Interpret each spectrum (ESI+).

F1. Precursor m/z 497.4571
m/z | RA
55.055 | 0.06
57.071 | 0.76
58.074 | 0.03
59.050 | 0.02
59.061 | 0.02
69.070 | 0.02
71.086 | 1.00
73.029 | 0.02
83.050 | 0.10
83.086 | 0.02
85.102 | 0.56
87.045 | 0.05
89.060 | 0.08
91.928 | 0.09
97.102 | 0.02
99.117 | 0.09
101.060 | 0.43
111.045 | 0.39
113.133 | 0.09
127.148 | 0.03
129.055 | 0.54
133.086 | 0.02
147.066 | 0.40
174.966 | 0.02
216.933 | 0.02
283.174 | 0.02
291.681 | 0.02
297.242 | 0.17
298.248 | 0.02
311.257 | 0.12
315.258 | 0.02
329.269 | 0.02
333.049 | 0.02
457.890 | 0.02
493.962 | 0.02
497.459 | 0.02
Ion formula C31H61O4+; adduct and structure open. Class: Fatty Acyls. Elutes at 907 s.
Peak assignments: 55.055 C4H7+; 57.071 C4H9+; 71.086 C5H11+; 83.050 C5H7O+; 85.102 C6H13+; 87.045 C4H7O2+; 99.117 C7H15+; 101.060 C5H9O2+; 111.045 C6H7O2+; 113.133 C8H17+; 129.055 C6H9O3+; 147.066 C6H11O4+; 497.459 precursor

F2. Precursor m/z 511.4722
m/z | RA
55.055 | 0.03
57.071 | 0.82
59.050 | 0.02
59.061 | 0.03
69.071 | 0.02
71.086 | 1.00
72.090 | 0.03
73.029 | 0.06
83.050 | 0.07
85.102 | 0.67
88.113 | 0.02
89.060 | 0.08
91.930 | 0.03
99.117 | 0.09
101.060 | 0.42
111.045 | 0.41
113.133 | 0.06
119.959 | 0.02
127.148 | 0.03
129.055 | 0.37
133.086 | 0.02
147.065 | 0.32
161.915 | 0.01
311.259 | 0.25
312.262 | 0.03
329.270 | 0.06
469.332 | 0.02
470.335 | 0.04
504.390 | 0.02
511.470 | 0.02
Ion formula C32H63O4+; adduct and structure open. Class: Fatty Acyls. Elutes at 902 s.
Peak assignments: 57.071 C4H9+; 71.086 C5H11+; 73.029 C3H5O2+; 83.050 C5H7O+; 85.102 C6H13+; 99.117 C7H15+; 101.060 C5H9O2+; 111.045 C6H7O2+; 113.133 C8H17+; 129.055 C6H9O3+; 147.065 C6H11O4+; 311.259 C19H35O3+; 329.270 C19H37O4+; 511.470 precursor

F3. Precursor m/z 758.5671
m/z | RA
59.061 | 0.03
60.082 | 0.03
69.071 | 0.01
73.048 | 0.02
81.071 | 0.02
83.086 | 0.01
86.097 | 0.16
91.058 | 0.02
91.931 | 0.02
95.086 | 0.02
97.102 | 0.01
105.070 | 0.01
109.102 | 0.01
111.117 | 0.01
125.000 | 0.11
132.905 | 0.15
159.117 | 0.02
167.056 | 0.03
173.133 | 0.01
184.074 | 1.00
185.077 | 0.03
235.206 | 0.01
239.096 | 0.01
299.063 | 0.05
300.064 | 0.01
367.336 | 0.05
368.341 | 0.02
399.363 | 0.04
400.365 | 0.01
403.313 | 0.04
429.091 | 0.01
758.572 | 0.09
Lipid: PC 34:2 (C42H80NO8P, [M+H]+). Elutes at 895 s.
Peak assignments: 86.097 C5H12N+; 125.000 C2H6O4P+; 184.074 C5H15NO4P+; 367.336 C27H43+; 399.363 C28H47O+; 758.572 precursor

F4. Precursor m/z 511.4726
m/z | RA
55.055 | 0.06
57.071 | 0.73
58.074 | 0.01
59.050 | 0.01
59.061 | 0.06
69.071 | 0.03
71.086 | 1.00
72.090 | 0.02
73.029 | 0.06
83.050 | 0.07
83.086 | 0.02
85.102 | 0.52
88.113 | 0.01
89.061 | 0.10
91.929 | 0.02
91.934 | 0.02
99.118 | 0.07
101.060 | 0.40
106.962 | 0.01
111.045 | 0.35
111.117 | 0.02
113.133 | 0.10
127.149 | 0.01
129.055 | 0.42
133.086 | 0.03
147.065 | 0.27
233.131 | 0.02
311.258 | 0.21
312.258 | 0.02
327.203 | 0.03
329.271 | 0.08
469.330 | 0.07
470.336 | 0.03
Ion formula C32H63O4+; adduct and structure open. Class: Fatty Acyls. Elutes at 891 s.
Peak assignments: 55.055 C4H7+; 57.071 C4H9+; 71.086 C5H11+; 73.029 C3H5O2+; 83.050 C5H7O+; 85.102 C6H13+; 99.118 C7H15+; 101.060 C5H9O2+; 111.045 C6H7O2+; 113.133 C8H17+; 129.055 C6H9O3+; 147.065 C6H11O4+; 311.258 C19H35O3+; 329.271 C19H37O4+

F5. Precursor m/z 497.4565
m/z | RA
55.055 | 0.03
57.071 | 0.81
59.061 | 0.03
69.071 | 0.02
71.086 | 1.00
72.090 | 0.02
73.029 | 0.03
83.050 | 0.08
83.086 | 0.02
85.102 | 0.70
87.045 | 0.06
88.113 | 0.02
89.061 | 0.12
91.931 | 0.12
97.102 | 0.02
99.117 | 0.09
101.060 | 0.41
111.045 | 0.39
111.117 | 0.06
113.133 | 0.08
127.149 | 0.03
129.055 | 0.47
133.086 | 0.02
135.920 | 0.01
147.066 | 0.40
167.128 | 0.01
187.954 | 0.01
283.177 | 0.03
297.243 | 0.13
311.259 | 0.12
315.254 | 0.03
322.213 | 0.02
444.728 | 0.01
Ion formula C31H61O4+; adduct and structure open. Class: Fatty Acyls. Elutes at 897 s.
Peak assignments: 57.071 C4H9+; 71.086 C5H11+; 83.050 C5H7O+; 85.102 C6H13+; 87.045 C4H7O2+; 99.117 C7H15+; 101.060 C5H9O2+; 111.045 C6H7O2+; 111.117 C8H15+; 113.133 C8H17+; 129.055 C6H9O3+; 147.066 C6H11O4+; 297.243 C18H33O3+; 311.259 C19H35O3+

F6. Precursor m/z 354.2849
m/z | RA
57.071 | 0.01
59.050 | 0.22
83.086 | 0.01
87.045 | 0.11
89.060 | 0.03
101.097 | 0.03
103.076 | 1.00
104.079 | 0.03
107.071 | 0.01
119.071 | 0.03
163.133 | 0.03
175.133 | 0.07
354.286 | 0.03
C17H40NO6+; most likely C17H36O6 as [M+NH4]+. No structure assigned. Class: Organooxygen compounds. Elutes at 890 s.
Peak assignments: 59.050 C3H7O+; 87.045 C4H7O2+; 103.076 C5H11O2+; 175.133 C9H19O3+; 354.286 precursor
Candidates for C17H36O6 [M+NH4]+, with the chance of each: CCCCOCCOCCOCOCCOCCOCCCC (0.42); other (0.58)

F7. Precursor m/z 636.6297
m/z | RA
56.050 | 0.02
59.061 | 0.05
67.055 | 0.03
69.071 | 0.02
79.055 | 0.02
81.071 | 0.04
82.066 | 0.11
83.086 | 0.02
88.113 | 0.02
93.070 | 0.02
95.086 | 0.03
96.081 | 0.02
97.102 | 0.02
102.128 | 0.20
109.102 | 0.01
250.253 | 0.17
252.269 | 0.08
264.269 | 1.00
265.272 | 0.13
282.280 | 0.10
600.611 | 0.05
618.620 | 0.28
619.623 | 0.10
[M+H]+ of Cer 18:1;O2/23:0, C41H81NO3 (rule-based lipid annotation). Elutes at 894 s.
Peak assignments: 82.066 C5H8N+; 102.128 C6H16N+; 250.253 C17H32N+; 252.269 C17H34N+; 264.269 C18H34N+; 282.280 C18H36NO+; 600.611 C41H78NO+; 618.620 C41H80NO2+

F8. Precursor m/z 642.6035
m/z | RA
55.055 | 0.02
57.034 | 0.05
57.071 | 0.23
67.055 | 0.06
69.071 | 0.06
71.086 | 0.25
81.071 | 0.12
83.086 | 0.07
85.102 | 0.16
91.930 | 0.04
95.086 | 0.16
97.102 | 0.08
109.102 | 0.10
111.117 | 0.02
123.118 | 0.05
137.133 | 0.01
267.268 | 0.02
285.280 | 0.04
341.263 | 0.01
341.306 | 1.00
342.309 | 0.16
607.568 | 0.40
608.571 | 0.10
DG 18:0_18:0, C39H76O5, [M+NH4]+; diacylglycerol by its class-specific fragments. Elutes at 898 s.
Peak assignments: 57.034 C3H5O+; 57.071 C4H9+; 67.055 C5H7+; 69.071 C5H9+; 71.086 C5H11+; 81.071 C6H9+; 83.086 C6H11+; 85.102 C6H13+; 95.086 C7H11+; 97.102 C7H13+; 109.102 C8H13+; 123.118 C9H15+; 341.306 C21H41O3+; 607.568 C39H75O4+

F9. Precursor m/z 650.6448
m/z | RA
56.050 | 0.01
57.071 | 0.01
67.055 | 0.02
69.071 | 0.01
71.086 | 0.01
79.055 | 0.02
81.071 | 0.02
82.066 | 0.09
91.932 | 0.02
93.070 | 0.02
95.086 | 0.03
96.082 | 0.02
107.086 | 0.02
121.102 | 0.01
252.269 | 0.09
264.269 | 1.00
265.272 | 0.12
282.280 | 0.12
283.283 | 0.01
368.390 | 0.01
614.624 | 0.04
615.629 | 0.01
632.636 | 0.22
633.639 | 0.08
ceramide; Cer 18:1;O2/24:0; C42H83NO3; [M+H]+. Elutes at 905 s.
Peak assignments: 82.066 C5H8N+; 252.269 C17H34N+; 264.269 C18H34N+; 282.280 C18H36NO+; 632.636 C42H82NO2+

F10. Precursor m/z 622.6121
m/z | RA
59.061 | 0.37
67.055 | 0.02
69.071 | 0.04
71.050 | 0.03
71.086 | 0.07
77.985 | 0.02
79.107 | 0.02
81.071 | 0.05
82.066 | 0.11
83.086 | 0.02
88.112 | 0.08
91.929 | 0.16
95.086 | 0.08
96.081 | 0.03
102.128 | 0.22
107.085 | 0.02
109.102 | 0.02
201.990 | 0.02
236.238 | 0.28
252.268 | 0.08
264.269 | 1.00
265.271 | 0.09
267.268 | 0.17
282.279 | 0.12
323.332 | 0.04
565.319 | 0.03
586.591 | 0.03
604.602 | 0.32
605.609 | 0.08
Head-group and chain ions give ceramide: Cer 18:1;O2/22:0, C40H79NO3, [M+H]+. Double-bond positions are not determined. Elutes at 882 s.
Peak assignments: 71.086 C5H11+; 81.071 C6H9+; 82.066 C5H8N+; 88.112 C5H14N+; 95.086 C7H11+; 102.128 C6H16N+; 236.238 C16H30N+; 252.268 C17H34N+; 264.269 C18H34N+; 282.279 C18H36NO+; 323.332 C22H43O+; 604.602 C40H78NO2+

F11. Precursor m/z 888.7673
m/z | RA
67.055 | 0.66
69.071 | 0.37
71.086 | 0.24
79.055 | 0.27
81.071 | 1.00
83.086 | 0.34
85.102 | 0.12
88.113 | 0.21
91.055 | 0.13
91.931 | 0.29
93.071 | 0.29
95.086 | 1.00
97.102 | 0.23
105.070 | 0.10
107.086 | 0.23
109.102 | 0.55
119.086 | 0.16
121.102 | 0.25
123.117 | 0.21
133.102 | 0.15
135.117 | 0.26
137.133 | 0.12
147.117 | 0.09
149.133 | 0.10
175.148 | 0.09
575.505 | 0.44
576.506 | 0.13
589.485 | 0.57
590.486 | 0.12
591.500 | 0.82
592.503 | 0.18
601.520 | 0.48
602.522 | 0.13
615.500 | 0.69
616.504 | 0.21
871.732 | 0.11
Ion formula C55H102NO7+; adduct and structure open. Class: Glycerolipids. Elutes at 907 s.
Peak assignments: 67.055 C5H7+; 69.071 C5H9+; 71.086 C5H11+; 79.055 C6H7+; 81.071 C6H9+; 83.086 C6H11+; 85.102 C6H13+; 91.055 C7H7+; 93.071 C7H9+; 95.086 C7H11+; 97.102 C7H13+; 105.070 C8H9+; 107.086 C8H11+; 109.102 C8H13+; 119.086 C9H11+; 121.102 C9H13+; 123.117 C9H15+; 133.102 C10H13+; 135.117 C10H15+; 137.133 C10H17+; 147.117 C11H15+; 149.133 C11H17+; 175.148 C13H19+; 575.505 C37H67O4+; 589.485 C37H65O5+; 591.500 C37H67O5+; 601.520 C39H69O4+; 615.500 C39H67O5+

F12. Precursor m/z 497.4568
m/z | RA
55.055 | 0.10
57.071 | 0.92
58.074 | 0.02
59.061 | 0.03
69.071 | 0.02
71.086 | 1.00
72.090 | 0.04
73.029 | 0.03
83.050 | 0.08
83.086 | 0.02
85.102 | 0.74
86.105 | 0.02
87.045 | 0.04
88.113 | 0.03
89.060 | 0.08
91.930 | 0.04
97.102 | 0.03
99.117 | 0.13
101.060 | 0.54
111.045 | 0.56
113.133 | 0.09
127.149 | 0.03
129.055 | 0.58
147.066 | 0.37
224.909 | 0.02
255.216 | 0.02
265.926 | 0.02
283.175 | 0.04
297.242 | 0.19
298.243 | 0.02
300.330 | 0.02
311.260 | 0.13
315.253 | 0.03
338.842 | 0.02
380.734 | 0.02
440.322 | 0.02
Ion formula C31H61O4+; adduct and structure open. Elutes at 888 s.
Peak assignments: 55.055 C4H7+; 57.071 C4H9+; 71.086 C5H11+; 83.050 C5H7O+; 85.102 C6H13+; 87.045 C4H7O2+; 99.117 C7H15+; 101.060 C5H9O2+; 111.045 C6H7O2+; 113.133 C8H17+; 129.055 C6H9O3+; 147.066 C6H11O4+; 297.242 C18H33O3+; 311.260 C19H35O3+

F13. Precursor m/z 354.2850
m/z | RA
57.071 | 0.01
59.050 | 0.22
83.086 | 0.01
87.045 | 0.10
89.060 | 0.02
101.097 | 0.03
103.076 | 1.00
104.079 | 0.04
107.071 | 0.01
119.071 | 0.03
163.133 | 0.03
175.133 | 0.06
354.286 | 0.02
C17H40NO6+; most likely C17H36O6 as [M+NH4]+. No structure assigned. Class: Organooxygen compounds. Elutes at 881 s.
Peak assignments: 59.050 C3H7O+; 87.045 C4H7O2+; 103.076 C5H11O2+; 175.133 C9H19O3+; 354.286 precursor
Candidates for C17H36O6 [M+NH4]+, with the chance of each: CCCCOCCOCCOCOCCOCCOCCCC (0.42); other (0.58)

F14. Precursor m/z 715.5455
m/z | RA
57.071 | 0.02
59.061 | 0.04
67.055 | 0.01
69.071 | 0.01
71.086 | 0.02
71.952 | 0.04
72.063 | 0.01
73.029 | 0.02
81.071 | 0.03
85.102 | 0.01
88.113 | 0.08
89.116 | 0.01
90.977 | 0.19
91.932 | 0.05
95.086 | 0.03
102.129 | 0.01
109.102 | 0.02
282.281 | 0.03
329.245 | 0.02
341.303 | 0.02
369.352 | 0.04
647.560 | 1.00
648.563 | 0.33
No confident match or formula. Elutes at 892 s.

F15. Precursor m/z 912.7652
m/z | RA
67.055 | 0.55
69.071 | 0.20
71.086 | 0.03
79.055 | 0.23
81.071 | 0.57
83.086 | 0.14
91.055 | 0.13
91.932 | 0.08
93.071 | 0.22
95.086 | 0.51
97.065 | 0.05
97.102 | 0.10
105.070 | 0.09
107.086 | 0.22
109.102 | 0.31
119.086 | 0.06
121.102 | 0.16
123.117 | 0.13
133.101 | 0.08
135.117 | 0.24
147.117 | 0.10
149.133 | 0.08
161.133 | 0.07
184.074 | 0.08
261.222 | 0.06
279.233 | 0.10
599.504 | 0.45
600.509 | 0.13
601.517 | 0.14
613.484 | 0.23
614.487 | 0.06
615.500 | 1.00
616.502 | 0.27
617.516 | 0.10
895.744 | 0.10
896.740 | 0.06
Tentative composition C57H102NO7+. Elutes at 889 s.
Peak assignments: 67.055 C5H7+; 69.071 C5H9+; 79.055 C6H7+; 81.071 C6H9+; 83.086 C6H11+; 91.055 C7H7+; 93.071 C7H9+; 95.086 C7H11+; 97.065 C6H9O+; 97.102 C7H13+; 105.070 C8H9+; 107.086 C8H11+; 109.102 C8H13+; 119.086 C9H11+; 121.102 C9H13+; 123.117 C9H15+; 133.101 C10H13+; 135.117 C10H15+; 147.117 C11H15+; 149.133 C11H17+; 161.133 C12H17+; 261.222 C18H29O+; 279.233 C18H31O2+; 599.504 C39H67O4+; 613.484 C39H65O5+; 615.500 C39H67O5+; 617.516 C39H69O5+; 895.744 C57H99O7+; 896.740 C56H98NO7+

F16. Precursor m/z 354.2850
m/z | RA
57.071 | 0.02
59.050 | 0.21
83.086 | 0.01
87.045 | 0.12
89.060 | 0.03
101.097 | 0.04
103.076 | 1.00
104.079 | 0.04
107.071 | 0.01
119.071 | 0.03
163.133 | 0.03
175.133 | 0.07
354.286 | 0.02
C17H40NO6+; most likely C17H36O6 as [M+NH4]+. No structure assigned. Elutes at 899 s.
Peak assignments: 59.050 C3H7O+; 87.045 C4H7O2+; 103.076 C5H11O2+; 175.133 C9H19O3+; 354.286 precursor
Candidates for C17H36O6 [M+NH4]+, with the chance of each: CCCCOCCOCCOCOCCOCCOCCCC (0.42); other (0.58)

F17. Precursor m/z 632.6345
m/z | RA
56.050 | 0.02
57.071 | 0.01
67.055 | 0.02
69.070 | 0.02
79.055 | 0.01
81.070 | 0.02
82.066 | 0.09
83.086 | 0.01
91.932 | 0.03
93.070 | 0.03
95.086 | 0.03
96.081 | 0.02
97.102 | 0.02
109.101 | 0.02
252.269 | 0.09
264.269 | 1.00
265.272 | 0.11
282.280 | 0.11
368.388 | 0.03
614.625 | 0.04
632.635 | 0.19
Ion formula C42H82NO2+; adduct and structure open. Class: Sphingolipids. Elutes at 907 s.
Peak assignments: 82.066 C5H8N+; 252.269 C17H34N+; 264.269 C18H34N+; 282.280 C18H36NO+; 614.625 C42H80NO+; 632.635 precursor

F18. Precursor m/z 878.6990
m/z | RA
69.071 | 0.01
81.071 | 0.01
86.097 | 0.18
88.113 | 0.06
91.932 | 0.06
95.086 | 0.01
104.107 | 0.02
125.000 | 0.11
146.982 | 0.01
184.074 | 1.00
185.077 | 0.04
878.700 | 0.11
[M+H]+ of PC O-44:5, C52H96NO7P (rule-based lipid annotation). Elutes at 887 s.
Peak assignments: 86.097 C5H12N+; 88.113 C5H14N+; 125.000 C2H6O4P+; 184.074 C5H15NO4P+; 878.700 precursor

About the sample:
Sample origin: Homo sapiens
Instrument: Q-Exactive
Preparation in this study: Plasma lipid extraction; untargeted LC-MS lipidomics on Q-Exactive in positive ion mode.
Material: plasma
Clinical group: early-stage lung cancer
Method: positive mode LC-MS, Q-Exactive
Study: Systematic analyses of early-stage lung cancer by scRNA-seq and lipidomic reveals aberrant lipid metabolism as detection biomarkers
